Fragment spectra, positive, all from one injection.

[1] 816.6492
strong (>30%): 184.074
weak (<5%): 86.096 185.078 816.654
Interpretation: Ion C46H91NO8P+, likely [M+H]+ of C46H90NO8P; structure open. (p = 1.00).
Peaks: 184.074 C5H15NO4P+; 816.654 precursor

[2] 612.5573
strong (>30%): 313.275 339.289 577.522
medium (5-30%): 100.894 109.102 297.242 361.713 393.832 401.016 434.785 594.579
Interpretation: diacylglycerol; DG 16:0_18:1; C37H70O5; [M+NH4]+. Chain lengths come from the fragments; sn-positions and double-bond positions are open.
Peaks: 109.102 C8H13+; 297.242 C18H33O3+; 313.275 C19H37O3+; 339.289 C21H39O3+; 577.522 C37H69O4+ loss of H2O + NH3

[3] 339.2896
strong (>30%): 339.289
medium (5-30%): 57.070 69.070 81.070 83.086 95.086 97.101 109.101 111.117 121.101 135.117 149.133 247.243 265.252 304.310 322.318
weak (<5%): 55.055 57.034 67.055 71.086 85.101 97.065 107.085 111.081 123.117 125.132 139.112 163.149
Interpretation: Ion formula C21H39O3+; adduct and structure open. May be an in-source fragment. (p = 1.00).
Peaks: 55.055 C4H7+; 57.034 C3H5O+; 57.070 C4H9+; 67.055 C5H7+; 69.070 C5H9+; 71.086 C5H11+; 81.070 C6H9+; 83.086 C6H11+; 85.101 C6H13+; 95.086 C7H11+; 97.065 C6H9O+; 97.101 C7H13+; 107.085 C8H11+; 109.101 C8H13+; 111.081 C7H11O+; 111.117 C8H15+; 121.101 C9H13+; 123.117 C9H15+; 125.132 C9H17+; 135.117 C10H15+; 139.112 C9H15O+; 149.133 C11H17+; 163.149 C12H19+; 247.243 C18H31+ loss of C3H8O3; 265.252 C18H33O+ loss of C3H6O2; 339.289 precursor

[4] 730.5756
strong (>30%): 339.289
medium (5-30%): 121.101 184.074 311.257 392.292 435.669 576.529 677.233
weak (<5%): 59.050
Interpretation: Ion formula C41H81NO7P+; adduct and structure open. (p = 1.00).
Peaks: 59.050 C3H7O+; 121.101 C9H13+; 184.074 C5H15NO4P+; 339.289 C21H39O3+; 392.292 C20H43NO4P+

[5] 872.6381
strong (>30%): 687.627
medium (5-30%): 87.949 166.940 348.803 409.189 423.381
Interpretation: Fragments are those of a phosphatidylserine. Mass fits PS 42:2, C48H90NO10P, as [M+H]+. Sum composition; the individual chains are not resolved.
Peaks: 687.627 C45H83O4+

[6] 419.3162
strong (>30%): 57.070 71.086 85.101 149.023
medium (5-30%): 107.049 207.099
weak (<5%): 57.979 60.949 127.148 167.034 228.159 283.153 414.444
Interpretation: Formula only (level 4): ion C26H43O4+; adduct uncertain.
Peaks: 57.070 C4H9+; 71.086 C5H11+; 85.101 C6H13+; 107.049 C7H7O+; 149.023 C8H5O3+

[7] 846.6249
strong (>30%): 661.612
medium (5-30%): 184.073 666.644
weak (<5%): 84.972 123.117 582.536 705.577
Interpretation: phosphatidylserine; PS 40:1; C46H88NO10P; [M+H]+. Only the total of carbons and double bonds is known.
Peaks: 661.612 C43H81O4+; 705.577 C40H82O7P+

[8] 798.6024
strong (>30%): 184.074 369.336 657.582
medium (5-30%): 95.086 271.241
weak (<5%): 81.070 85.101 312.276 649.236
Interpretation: Ion formula C45H85NO8P+; adduct and structure open. Class: Glycerophospholipids. (p = 1.00).
Peaks: 81.070 C6H9+; 85.101 C6H13+; 95.086 C7H11+; 184.074 C5H15NO4P+; 369.336 C23H45O3+; 657.582 C43H77O4+

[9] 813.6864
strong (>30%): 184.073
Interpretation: Ion C47H94N2O6P+, likely [M+H]+ of C47H93N2O6P; structure open. (p = 1.00).
Peaks: 184.073 C5H15NO4P+

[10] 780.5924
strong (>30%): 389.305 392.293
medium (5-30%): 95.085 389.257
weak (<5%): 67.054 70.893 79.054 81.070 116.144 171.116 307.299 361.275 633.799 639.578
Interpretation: Ion formula C45H83NO7P+; adduct and structure open. (p = 1.00).
Peaks: 79.054 C6H7+; 81.070 C6H9+; 95.085 C7H11+; 307.299 C21H39O+; 389.305 C25H41O3+; 392.293 C20H43NO4P+

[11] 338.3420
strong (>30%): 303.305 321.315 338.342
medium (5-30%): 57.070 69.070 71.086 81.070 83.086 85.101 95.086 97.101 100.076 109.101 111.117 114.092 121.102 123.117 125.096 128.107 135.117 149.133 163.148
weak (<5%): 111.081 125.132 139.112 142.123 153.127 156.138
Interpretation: [M+H]+ of FA 22:1 amide, C22H43NO; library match, given at the level the spectrum supports. Double-bond position and branching are not determined.
Peaks: 57.070 C4H9+; 69.070 C5H9+; 71.086 C5H11+; 81.070 C6H9+; 83.086 C6H11+; 85.101 C6H13+; 95.086 C7H11+; 97.101 C7H13+; 100.076 C5H10NO+; 109.101 C8H13+; 111.081 C7H11O+; 111.117 C8H15+; 114.092 C6H12NO+; 121.102 C9H13+; 123.117 C9H15+; 125.096 C8H13O+; 125.132 C9H17+; 128.107 C7H14NO+; 135.117 C10H15+; 139.112 C9H15O+; 142.123 C8H16NO+; 149.133 C11H17+; 156.138 C9H18NO+; 163.148 C12H19+; 303.305 C22H39+ loss of H2O + NH3; 321.315 C22H41O+ loss of NH3; 338.342 precursor

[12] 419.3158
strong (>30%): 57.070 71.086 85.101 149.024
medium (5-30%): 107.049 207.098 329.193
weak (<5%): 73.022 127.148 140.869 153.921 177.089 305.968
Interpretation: Formula only (level 4): ion C26H43O4+; adduct uncertain.
Peaks: 57.070 C4H9+; 71.086 C5H11+; 85.101 C6H13+; 107.049 C7H7O+; 127.148 C9H19+; 149.024 C8H5O3+

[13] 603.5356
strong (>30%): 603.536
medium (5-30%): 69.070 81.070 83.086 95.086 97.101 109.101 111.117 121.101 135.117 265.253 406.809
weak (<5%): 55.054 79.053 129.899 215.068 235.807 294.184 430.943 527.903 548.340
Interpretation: Ion formula C39H71O4+; adduct and structure open. (p = 1.00).
Peaks: 55.054 C4H7+; 69.070 C5H9+; 79.053 C6H7+; 81.070 C6H9+; 83.086 C6H11+; 95.086 C7H11+; 97.101 C7H13+; 109.101 C8H13+; 111.117 C8H15+; 121.101 C9H13+; 135.117 C10H15+; 265.253 C18H33O+; 294.184 C17H26O4+•; 603.536 precursor

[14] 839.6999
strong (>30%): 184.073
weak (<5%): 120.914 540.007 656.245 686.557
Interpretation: [M+H]+ of SM 44:3;O2, C49H95N2O6P (rule-based lipid annotation). Sum composition; the individual chains are not resolved.
Peaks: 184.073 C5H15NO4P+

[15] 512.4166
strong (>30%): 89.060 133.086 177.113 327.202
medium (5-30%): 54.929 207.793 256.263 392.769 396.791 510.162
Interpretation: Ion C26H58NO8+, likely [M+NH4]+ of C26H54O8; structure open. Class: Organooxygen compounds. (p = 0.94).
Structure candidates for C26H54O8 [M+NH4]+, most likely first: Dodecylheptaglycol, CCCCCCCCCCCCOCCOCCOCCOCCOCCOCCOCCO (30%); CCCCCCCCCCC(C)OCCOCCOCCOCCOCCOCCOCCO (in silico) (5%); not listed (65%)
Peaks: 89.060 C4H9O2+; 133.086 C6H13O3+; 177.113 C8H17O4+; 256.263 C16H34NO+; 327.202 C14H31O8+

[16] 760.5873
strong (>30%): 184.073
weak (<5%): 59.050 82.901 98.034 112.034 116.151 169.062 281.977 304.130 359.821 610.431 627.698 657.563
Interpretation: Lipid: PC 34:1 (C42H82NO8P, [M+H]+). Sum composition; the individual chains are not resolved.
Peaks: 184.073 C5H15NO4P+

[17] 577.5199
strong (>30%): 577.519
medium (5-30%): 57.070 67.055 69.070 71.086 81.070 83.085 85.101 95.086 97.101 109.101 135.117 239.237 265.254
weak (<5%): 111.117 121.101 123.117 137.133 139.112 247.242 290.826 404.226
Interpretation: Ion formula C37H69O4+; adduct and structure open. (p = 1.00).
Peaks: 57.070 C4H9+; 67.055 C5H7+; 69.070 C5H9+; 71.086 C5H11+; 81.070 C6H9+; 83.085 C6H11+; 85.101 C6H13+; 95.086 C7H11+; 97.101 C7H13+; 109.101 C8H13+; 111.117 C8H15+; 121.101 C9H13+; 123.117 C9H15+; 135.117 C10H15+; 137.133 C10H17+; 139.112 C9H15O+; 239.237 C16H31O+; 247.242 C18H31+; 265.254 C18H33O+; 577.519 precursor

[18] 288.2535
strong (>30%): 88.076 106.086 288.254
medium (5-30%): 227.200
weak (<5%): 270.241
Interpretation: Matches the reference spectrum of Lauryl diethanolamide. Formula C16H33NO3, ion [M+H]+, structure OCCN(CCO)C(=O)CCCCCCCCCCC. The spectrum does not place double bonds or branches.
Peaks: 88.076 C4H10NO+; 106.086 C4H12NO2+; 227.200 C14H27O2+ loss of C2H7NO; 288.254 precursor

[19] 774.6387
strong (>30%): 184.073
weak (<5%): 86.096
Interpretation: Lipid: PC O-36:1 (C44H88NO7P, [M+H]+). Sum composition; the individual chains are not resolved.
Peaks: 184.073 C5H15NO4P+

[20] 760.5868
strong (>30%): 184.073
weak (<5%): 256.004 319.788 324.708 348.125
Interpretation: phosphatidylcholine; PC 34:1; C42H82NO8P; [M+H]+.
Peaks: 184.073 C5H15NO4P+

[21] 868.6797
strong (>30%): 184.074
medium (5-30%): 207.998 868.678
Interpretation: Lipid: PC 42:3 (C50H94NO8P, [M+H]+). Only the total of carbons and double bonds is known.
Peaks: 184.074 C5H15NO4P+; 868.678 precursor

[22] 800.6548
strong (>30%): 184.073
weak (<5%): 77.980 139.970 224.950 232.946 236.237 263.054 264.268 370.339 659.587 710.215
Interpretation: Level 3: PC O-38:2 | C46H90NO7P | [M+H]+.
Peaks: 184.073 C5H15NO4P+

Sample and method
Sample origin: Homo sapiens
Instrument: Thermo Q Exactive Orbitrap
Sample metadata: material: LNCaP AI cells; strain: LNCaP AI; extract: butanol-methanol (1:1); method: positive polarity, reversed-phase C18; chromatography: Reversed phase; Acquity CSH C18 (100 x 2.1mm, 1.7um)
Title: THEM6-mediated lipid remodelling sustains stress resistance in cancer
